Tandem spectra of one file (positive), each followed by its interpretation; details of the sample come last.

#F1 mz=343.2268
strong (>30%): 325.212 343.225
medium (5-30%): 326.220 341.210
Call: Composition C20H32NaO3+; not identified further. Another ion of the same compound would help confirm this. Observed at 374 s.
Peak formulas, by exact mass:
- 325.212: C20H30NaO2+
- 343.225: precursor

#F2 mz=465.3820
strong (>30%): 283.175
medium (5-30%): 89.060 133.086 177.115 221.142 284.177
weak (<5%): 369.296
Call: Ion C25H53O7+, likely [M+H]+ of C25H52O7; structure open. Likely class: Organooxygen compounds. Observed at 417 s.
Peak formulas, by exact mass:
- 283.175: C12H27O7+
- 369.296: C22H41O4+
Structure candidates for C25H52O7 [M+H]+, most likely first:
- 0.08 CCCCCCCCCCCCCOCCOCCOCCOCCOCCOCCO
- 0.04 CCCCCCCCC(CCCC)OCCOCCOCCOCCOCCOCCO
- 0.04 CCCCCCCC(CCCCC)OCCOCCOCCOCCOCCOCCO
- 0.03 CCCCCCCCCCCC(C)OCCOCCOCCOCCOCCOCCO (in silico)
- 0.81 none of these

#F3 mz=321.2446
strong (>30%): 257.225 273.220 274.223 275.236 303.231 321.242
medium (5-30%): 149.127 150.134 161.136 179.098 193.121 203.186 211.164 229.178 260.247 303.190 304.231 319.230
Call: Composition C20H33O3+; not identified further. Observed at 372 s.
Peak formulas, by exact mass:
- 193.121: C12H17O2+
- 229.178: C13H25O3+
- 257.225: C19H29+
- 273.220: C19H29O+
- 275.236: C19H31O+
- 303.231: C20H31O2+
- 321.242: precursor

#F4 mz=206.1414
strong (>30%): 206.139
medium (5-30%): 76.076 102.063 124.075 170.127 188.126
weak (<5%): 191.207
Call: Unassigned. Observed at 411 s.

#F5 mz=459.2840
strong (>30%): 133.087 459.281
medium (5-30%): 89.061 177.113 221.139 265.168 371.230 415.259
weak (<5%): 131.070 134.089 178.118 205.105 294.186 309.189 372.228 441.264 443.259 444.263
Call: Composition C20H43O11+; not identified further. Likely class: Organooxygen compounds. Observed at 162 s.
Peak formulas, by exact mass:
- 89.061: C4H9O2+
- 131.070: C6H11O3+
- 133.087: C6H13O3+
- 177.113: C8H17O4+
- 205.105: C9H17O5+
- 221.139: C10H21O5+
- 309.189: C14H29O7+
- 371.230: C16H35O9+
- 441.264: C20H41O10+
- 459.281: precursor

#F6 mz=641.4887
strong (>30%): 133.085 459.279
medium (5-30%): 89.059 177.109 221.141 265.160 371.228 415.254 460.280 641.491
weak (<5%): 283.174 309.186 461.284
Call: Ion C33H69O11+, likely [M+H]+ of C33H68O11; structure open. Likely class: Organooxygen compounds. Observed at 414 s.
Peak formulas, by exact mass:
- 89.059: C4H9O2+
- 133.085: C6H13O3+
- 265.160: C19H21O+
- 283.174: C12H27O7+
- 309.186: C21H25O2+
- 371.228: C16H35O9+
- 415.254: C18H39O10+
- 459.279: C20H43O11+
Structure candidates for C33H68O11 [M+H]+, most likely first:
- 0.24 CCCCCCCCCCCC(C)OCCOCCOCCOCCOCCOCCOCCOCCOCCOCCO
- 0.04 C13-Alcohol-10-ethoxylate, CCCCCCCCCCCCCOCCOCCOCCOCCOCCOCCOCCOCCOCCOCCO
- 0.72 none of these

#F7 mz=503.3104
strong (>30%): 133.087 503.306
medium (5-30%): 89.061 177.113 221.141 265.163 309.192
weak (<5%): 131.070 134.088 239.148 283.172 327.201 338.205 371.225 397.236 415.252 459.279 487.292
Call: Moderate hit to undecaethylene glycol, OCCOCCOCCOCCOCCOCCOCCOCCOCCOCCOCCO; C22H46O12 as [M+H]+. The formula is firmer than the structure. Belongs to Organooxygen compounds. Observed at 166 s.
Peak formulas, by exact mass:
- 89.061: C4H9O2+
- 131.070: C6H11O3+
- 133.087: C6H13O3+
- 177.113: C8H17O4+
- 239.148: C10H23O6+
- 265.163: C12H25O6+
- 283.172: C12H27O7+
- 327.201: C14H31O8+
- 503.306: precursor

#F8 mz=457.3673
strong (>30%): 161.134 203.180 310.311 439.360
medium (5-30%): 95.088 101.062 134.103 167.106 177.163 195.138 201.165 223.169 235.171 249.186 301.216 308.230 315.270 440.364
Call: Composition C30H49O3+; not identified further. Observed at 437 s.
Peak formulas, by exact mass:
- 167.106: C10H15O2+
- 177.163: C13H21+
- 195.138: C12H19O2+
- 201.165: C15H21+
- 203.180: C15H23+
- 223.169: C14H23O2+
- 235.171: C15H23O2+
- 249.186: C16H25O2+
- 301.216: C20H29O2+
- 315.270: C22H35O+
- 439.360: C30H47O2+
Structure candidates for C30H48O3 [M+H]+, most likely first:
- 0.14 Isomangiferolic acid, CC(=CCCC(C)C1CCC2(C)C3CCC4C(C)(C)C(O)CCC45CC35CCC12C)C(=O)O
- 0.06 Soyasapogenol E, CC1(C)CC(=O)C2(C)CCC3(C)C(=CCC4C5(C)CCC(O)C(C)(CO)C5CCC43C)C2C1
- 0.05 Ganoderique acid Z, CC(=CCCC(C)C1CCC2(C)C3=C(CCC12C)C1(C)CCC(O)C(C)(C)C1CC3)C(=O)O
- 0.05 Masticadienolic acid, CC(=CCCC(C)C1CCC2(C)C3=CCC4C(C)(C)C(O)CCC4(C)C3CCC12C)C(=O)O
- 0.70 none of these

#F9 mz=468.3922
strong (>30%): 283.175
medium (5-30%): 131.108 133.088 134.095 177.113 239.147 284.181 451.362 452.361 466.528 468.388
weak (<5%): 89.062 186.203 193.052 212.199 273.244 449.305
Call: Ion C24H54NO7+, likely [M+NH4]+ of C24H50O7; structure open. Likely class: Organooxygen compounds. Observed at 397 s.
Peak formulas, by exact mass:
- 131.108: C7H15O2+
- 212.199: C13H26NO+
- 239.147: C10H23O6+
- 283.175: C12H27O7+
- 451.362: C24H51O7+
- 452.361: C23H50NO7+
- 468.388: precursor
Structure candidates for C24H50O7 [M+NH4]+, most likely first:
- 0.45 Hexaethylene glycol monododecyl ether, CCCCCCCCCCCCOCCOCCOCCOCCOCCOCCO
- 0.04 CCCCCCCCCCC(C)OCCOCCOCCOCCOCCOCCO (in silico)
- 0.03 CCCCCCCC(CCCC)OCCOCCOCCOCCOCCOCCO
- 0.48 none of these

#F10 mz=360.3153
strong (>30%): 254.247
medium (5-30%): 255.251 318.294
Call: Ion C20H42NO4+, likely [M+H]+ of C20H41NO4; structure open. Likely class: Carboxylic acids and derivatives. Observed at 365 s.
Peak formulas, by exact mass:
- 254.247: C16H32NO+
Structure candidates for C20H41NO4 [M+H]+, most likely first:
- 0.14 CCCCCCCCCCCCN(CCOCCOCCO)C(C)=O (in silico)
- 0.86 none of these

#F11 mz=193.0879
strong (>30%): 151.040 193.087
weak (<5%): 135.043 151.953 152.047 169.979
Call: Composition C11H13O3+; not identified further. Observed at 151 s.
Peak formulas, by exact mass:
- 135.043: C8H7O2+
- 151.040: C8H7O3+
- 193.087: precursor

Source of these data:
Sample origin: Homo sapiens
Mass spectrometer: maXis
Study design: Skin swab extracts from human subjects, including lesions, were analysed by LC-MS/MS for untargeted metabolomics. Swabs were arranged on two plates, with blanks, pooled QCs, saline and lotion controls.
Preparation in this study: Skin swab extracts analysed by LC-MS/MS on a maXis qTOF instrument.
Material: skin swab extract
Title: skin swabs
Accession: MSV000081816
